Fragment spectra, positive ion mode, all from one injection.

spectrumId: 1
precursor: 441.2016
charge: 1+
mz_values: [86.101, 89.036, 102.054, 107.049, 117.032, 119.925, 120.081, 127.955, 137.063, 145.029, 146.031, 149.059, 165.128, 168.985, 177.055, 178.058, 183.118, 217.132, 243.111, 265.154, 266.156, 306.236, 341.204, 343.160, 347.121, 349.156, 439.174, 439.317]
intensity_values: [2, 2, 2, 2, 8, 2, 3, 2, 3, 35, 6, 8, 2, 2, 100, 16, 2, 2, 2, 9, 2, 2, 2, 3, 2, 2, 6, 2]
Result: [M+H]+ of C24H28N2O6. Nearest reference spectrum Diferuloyl putrescine, COc1cc(C=CC(=O)NCCCCNC(=O)C=Cc2ccc(O)c(OC)c2)ccc1O; the fit is partial, so an isomer is as likely. Compound class: Benzenoids / Phenols. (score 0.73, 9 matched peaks). Eluted at 249 s.
Fragment ions: 145.029 = C9H5O2+ | 149.059 = C9H9O2+ | 177.055 = C10H9O3+ | 265.154 = C14H21N2O3+

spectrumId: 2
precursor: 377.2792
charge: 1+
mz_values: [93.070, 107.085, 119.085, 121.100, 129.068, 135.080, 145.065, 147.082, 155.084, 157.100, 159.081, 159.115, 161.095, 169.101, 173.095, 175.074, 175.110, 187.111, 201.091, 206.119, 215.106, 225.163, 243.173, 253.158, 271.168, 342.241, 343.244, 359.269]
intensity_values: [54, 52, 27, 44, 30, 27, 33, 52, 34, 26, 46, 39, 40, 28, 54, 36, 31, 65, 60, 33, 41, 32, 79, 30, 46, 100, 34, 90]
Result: Likely formula C22H36N2O3 ([M+H]+, ion C22H37N2O3+). Eluted at 277 s.
Fragment ions: 93.070 = C7H9+ | 107.085 = C8H11+ | 119.085 = C9H11+ | 121.100 = C9H13+ | 135.080 = C9H11O+ | 145.065 = C10H9O+ | 155.084 = C12H11+ | 157.100 = C12H13+ | 159.115 = C12H15+ | 161.095 = C11H13O+ | 169.101 = C13H13+ | 173.095 = C12H13O+ | 175.074 = C11H11O2+ | 187.111 = C13H15O+ | 201.091 = C13H13O2+ | 243.173 = C17H23O+ | 342.241 = C22H32NO2+ (H2O + NH3 lost) | 359.269 = C22H35N2O2+ (H2O lost)

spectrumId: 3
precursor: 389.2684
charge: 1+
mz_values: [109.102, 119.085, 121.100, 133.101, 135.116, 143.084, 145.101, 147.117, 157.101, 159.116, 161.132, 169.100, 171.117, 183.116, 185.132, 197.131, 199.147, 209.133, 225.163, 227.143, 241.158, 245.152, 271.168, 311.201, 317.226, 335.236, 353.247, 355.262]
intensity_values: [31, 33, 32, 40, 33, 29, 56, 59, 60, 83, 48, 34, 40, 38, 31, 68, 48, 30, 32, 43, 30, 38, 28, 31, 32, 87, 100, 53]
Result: The ion is C24H37O4+. Likely class: Steroids and steroid derivatives. Eluted at 296 s.
Fragment ions: 119.085 = C9H11+ | 121.100 = C9H13+ | 133.101 = C10H13+ | 135.116 = C10H15+ | 143.084 = C11H11+ | 145.101 = C11H13+ | 147.117 = C11H15+ | 157.101 = C12H13+ | 159.116 = C12H15+ | 161.132 = C12H17+ | 169.100 = C13H13+ | 171.117 = C13H15+ | 183.116 = C14H15+ | 185.132 = C14H17+ | 197.131 = C15H17+ | 199.147 = C15H19+ | 209.133 = C16H17+ | 225.163 = C17H21+ | 227.143 = C16H19O+ | 241.158 = C17H21O+ | 245.152 = C16H21O2+ | 271.168 = C18H23O2+ | 311.201 = C21H27O2+ (C3H10O2 lost) | 317.226 = C24H29+ (H8O4 lost) | 335.236 = C24H31O+ (3 H2O lost) | 353.247 = C24H33O2+ (2 H2O lost)
Candidates, with the chance of each: 3-Dehydrocholic acid, CC(CCC(=O)O)C1CCC2C3C(O)CC4CC(=O)CCC4(C)C3CC(O)C12C as [M+H-H2O]+: 0.15 | 3,12-Diketocholanic acid, CC(CCC(=O)O)C1CCC2C3CCC4CC(=O)CCC4(C)C3CC(=O)C12C as [M+H]+: 0.07 | CC(CCC(=O)O)C1CCC2C3C(O)CC4(O)CC(O)CCC4(C)C3CC(O)C12C as [M+H-2H2O]+: 0.05 | CC(CCC(=O)O)C1CCC2C3C(O)C(O)C4CC(O)CCC4(C)C3CC(O)C12C as [M+H-2H2O]+: 0.04 | 1beta-Hydroxycholic acid, CC(CCC(=O)O)C1CCC2C3C(O)CC4CC(O)CC(O)C4(C)C3CC(O)C12C as [M+H-2H2O]+: 0.04 | other: 0.65

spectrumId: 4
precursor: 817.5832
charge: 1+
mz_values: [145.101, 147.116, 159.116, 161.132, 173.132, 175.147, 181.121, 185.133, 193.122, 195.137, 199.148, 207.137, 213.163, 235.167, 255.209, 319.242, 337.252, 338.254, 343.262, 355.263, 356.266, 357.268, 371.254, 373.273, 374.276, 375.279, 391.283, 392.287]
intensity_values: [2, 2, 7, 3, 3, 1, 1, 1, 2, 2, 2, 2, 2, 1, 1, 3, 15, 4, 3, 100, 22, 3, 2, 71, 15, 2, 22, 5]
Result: The ion is C48H81O10+. Likely class: Steroids and steroid derivatives. Eluted at 301 s.
Fragment ions: 159.116 = C12H15+ | 337.252 = C24H33O+ | 355.263 = C24H35O2+ | 373.273 = C24H37O3+ | 391.283 = C24H39O4+
Candidates for C24H40O5 [2M+H]+, with the chance of each: cholic acid, CC(CCC(=O)O)C1CCC2C3C(O)CC4CC(O)CCC4(C)C3CC(O)C12C: 0.30 | other: 0.70

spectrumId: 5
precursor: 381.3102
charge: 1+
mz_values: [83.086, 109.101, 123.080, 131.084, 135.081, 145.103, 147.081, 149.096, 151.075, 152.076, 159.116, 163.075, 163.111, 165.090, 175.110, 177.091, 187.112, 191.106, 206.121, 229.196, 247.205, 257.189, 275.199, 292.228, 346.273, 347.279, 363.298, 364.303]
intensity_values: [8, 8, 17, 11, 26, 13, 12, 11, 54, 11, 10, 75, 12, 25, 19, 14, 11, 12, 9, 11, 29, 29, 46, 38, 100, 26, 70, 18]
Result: Ion formula probably C22H41N2O3+. Eluted at 309 s.
Fragment ions: 83.086 = C6H11+ | 109.101 = C8H13+ | 123.080 = C8H11O+ | 135.081 = C9H11O+ | 147.081 = C10H11O+ | 149.096 = C10H13O+ | 151.075 = C9H11O2+ | 159.116 = C12H15+ | 163.075 = C10H11O2+ | 163.111 = C11H15O+ | 165.090 = C10H13O2+ | 177.091 = C11H13O2+ | 187.112 = C13H15O+ | 191.106 = C12H15O2+ | 247.205 = C17H27O+ | 292.228 = C18H30NO2+ (C4H11NO lost) | 346.273 = C22H36NO2+ (H2O + NH3 lost) | 363.298 = C22H39N2O2+ (H2O lost)

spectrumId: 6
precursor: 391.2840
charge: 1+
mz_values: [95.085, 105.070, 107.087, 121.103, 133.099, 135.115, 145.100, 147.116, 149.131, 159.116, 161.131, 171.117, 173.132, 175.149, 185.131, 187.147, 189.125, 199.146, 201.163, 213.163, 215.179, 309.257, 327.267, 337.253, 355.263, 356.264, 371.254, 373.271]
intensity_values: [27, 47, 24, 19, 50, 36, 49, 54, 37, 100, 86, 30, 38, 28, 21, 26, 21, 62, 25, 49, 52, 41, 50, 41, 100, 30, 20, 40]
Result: Likely formula C24H38O4 ([M+H]+, ion C24H39O4+). Likely class: Steroids and steroid derivatives. Eluted at 333 s.
Fragment ions: 95.085 = C7H11+ | 105.070 = C8H9+ | 145.100 = C11H13+ | 147.116 = C11H15+ | 159.116 = C12H15+ | 161.131 = C12H17+ | 171.117 = C13H15+ | 173.132 = C13H17+ | 175.149 = C13H19+ | 187.147 = C14H19+ | 201.163 = C15H21+ | 213.163 = C16H21+ | 215.179 = C16H23+ | 309.257 = C23H33+ (CH6O4 lost) | 327.267 = C23H35O+ (CH2O2 + H2O lost) | 337.253 = C24H33O+ (3 H2O lost) | 355.263 = C24H35O2+ (2 H2O lost) | 373.271 = C24H37O3+ (H2O lost)
Candidates, with the chance of each: CC(CCC(=O)O)C1CCC2C3CC(=O)C4CC(O)CCC4(C)C3CCC12C as [M+H]+: 0.16 | 3beta,7beta-Dihydroxychol-5-en-24-oic Acid, CC(CCC(=O)O)C1CCC2C3C(O)C=C4CC(O)CCC4(C)C3CCC12C as [M+H]+: 0.06 | Muricholic acid, CC(CCC(=O)O)C1CCC2C3C(O)C(O)C4CC(O)CCC4(C)C3CCC12C as [M+H-H2O]+: 0.04 | 12alpha-hydroxy-3-oxo-5beta-cholan-24-oate, CC(CCC(=O)O)C1CCC2C3CCC4CC(=O)CCC4(C)C3CC(O)C12C as [M+H]+: 0.04 | other: 0.70

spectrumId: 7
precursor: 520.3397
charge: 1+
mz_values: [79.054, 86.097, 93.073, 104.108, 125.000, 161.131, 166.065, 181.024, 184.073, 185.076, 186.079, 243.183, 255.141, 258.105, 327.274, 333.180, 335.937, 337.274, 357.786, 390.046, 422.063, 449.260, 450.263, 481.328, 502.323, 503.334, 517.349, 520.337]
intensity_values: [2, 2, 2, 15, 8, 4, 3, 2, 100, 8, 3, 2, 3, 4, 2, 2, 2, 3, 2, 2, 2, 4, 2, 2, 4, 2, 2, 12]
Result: LPC 18:2, C26H50NO7P, [M+H]+; lysophosphatidylcholine by its class-specific fragments. Double-bond position and branching are not determined. Eluted at 380 s.
Fragment ions: 104.108 = C5H14NO+ | 125.000 = C2H6O4P+ | 184.073 = C5H15NO4P+ | 520.337 = C26H51NO7P+ precursor

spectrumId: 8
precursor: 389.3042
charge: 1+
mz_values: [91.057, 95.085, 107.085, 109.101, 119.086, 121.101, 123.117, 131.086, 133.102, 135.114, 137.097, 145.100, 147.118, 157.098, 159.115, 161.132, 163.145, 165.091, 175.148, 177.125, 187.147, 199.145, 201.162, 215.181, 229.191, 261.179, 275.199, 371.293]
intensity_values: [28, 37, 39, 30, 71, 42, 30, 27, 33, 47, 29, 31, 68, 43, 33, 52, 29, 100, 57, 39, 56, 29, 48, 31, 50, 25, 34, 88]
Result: The ion is C25H41O3+. Likely class: Steroids and steroid derivatives. Eluted at 421 s.
Fragment ions: 95.085 = C7H11+ | 107.085 = C8H11+ | 109.101 = C8H13+ | 121.101 = C9H13+ | 123.117 = C9H15+ | 131.086 = C10H11+ | 137.097 = C9H13O+ | 145.100 = C11H13+ | 161.132 = C12H17+ | 165.091 = C10H13O2+ | 175.148 = C13H19+ | 187.147 = C14H19+ | 201.162 = C15H21+ | 275.199 = C18H27O2+ | 371.293 = C25H39O2+ (H2O lost)
Candidates for C25H40O3 [M+H]+, with the chance of each: COC(=O)CCC(C)C1CCC2C3=CCC4CC(O)CCC4(C)C3CCC21C: 0.19 | COC(=O)CCC(C)C1CCC2C3C(=O)CC4CCCCC4(C)C3CCC12C: 0.04 | other: 0.77

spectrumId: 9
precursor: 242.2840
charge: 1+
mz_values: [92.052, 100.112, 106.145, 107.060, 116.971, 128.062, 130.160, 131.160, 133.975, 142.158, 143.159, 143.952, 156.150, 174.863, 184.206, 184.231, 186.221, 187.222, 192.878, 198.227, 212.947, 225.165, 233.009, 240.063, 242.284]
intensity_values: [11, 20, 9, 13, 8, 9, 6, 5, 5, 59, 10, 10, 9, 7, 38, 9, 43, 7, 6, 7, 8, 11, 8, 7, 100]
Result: The ion is C16H36N+. Likely class: Organonitrogen compounds. Eluted at 836 s.
Fragment ions: 100.112 = C6H14N+ | 142.158 = C9H20N+ | 184.206 = C12H26N+ (C4H10 lost) | 186.221 = C12H28N+ (C4H8 lost) | 242.284 = C16H36N+ precursor

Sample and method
Organism or sample type: Mus musculus
Mass spectrometer: maXis
Time: d1 before treatment
Method: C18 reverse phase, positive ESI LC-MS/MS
Material: feces
Treatment stage: Pre-treatment
Treatment: 2FL in drinking water
Tags: Metabolomics
Accession: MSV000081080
